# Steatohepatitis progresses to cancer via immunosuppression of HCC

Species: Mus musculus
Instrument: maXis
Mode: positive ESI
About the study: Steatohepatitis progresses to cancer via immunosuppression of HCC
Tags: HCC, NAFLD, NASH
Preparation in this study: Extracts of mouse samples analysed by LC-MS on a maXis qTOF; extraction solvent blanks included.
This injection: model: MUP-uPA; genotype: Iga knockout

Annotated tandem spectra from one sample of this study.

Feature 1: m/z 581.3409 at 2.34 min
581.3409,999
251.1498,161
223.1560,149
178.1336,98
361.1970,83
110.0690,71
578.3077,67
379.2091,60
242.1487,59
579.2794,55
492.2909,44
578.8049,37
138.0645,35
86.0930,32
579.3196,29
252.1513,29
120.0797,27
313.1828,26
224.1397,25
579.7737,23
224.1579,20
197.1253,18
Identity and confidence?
C26H45N8O7+; most likely C26H44N8O7 as [M+H]+. No structure assigned. Confidence 0.93.
Fragment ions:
  m/z 120.0797 C8H10N+
  m/z 178.1336 C10H16N3+
  m/z 223.1560 C13H21NO2+•
  m/z 224.1397 C13H20O3+•
  m/z 242.1487 C11H20N3O3+
  m/z 251.1498 C12H19N4O2+
  m/z 361.1970 C17H25N6O3+
  m/z 492.2909 C23H38N7O5+
  m/z 581.3409 C26H45N8O7+ (precursor)

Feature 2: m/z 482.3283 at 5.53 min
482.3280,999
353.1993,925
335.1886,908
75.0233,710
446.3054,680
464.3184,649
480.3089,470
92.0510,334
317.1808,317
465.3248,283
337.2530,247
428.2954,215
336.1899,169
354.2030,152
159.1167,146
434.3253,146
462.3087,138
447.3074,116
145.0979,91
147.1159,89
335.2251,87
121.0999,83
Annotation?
C27H48NO4S+; most likely C27H47NO4S as [M+H]+. No structure assigned. Class: Steroids and steroid derivatives. Confidence 0.95.
Fragment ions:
  m/z 121.0999 C9H13+
  m/z 147.1159 C11H15+
  m/z 159.1167 C12H15+
  m/z 335.1886 C19H29NO2S+•
  m/z 353.1993 C19H31NO3S+•
  m/z 428.2954 C27H42NOS+
  m/z 434.3253 C26H44NO4+
  m/z 446.3054 C27H44NO2S+
  m/z 464.3184 C27H46NO3S+
  m/z 465.3248 C27H47NO3S+•
  m/z 482.3280 C27H48NO4S+ (precursor)
Structure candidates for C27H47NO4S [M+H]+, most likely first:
  CSCCNC(=O)CCC(C)C1CCC2C3C(O)C(O)C4CC(O)CCC4(C)C3CCC12C: 0.26
  CSCCNC(=O)CCC(C)C1CCC2C3C(O)CC4CC(O)CCC4(C)C3CC(O)C12C: 0.11
  CSCCNC1CCC2(C)C(C1)CC(O)C1C2CC(O)C2(C)C(C(C)CCC(=O)O)CCC12: 0.07
  other: 0.56

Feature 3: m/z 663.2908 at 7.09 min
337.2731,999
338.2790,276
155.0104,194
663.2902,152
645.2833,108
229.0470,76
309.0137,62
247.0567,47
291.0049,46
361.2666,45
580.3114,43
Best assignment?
C35H41F2N6O3S+ fits the precursor and fragments; [M+H]+ of C35H40F2N6O3S. Structure not assigned.

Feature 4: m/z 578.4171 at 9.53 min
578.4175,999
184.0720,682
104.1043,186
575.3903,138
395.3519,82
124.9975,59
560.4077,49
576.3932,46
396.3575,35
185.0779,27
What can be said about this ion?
[M+H]+ of LPC 22:1, C30H60NO7P. Confidence 0.97.
Fragment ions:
  m/z 184.0720 C5H15NO4P+
  m/z 395.3519 C28H45N+•
  m/z 578.4175 C30H61NO7P+ (precursor)
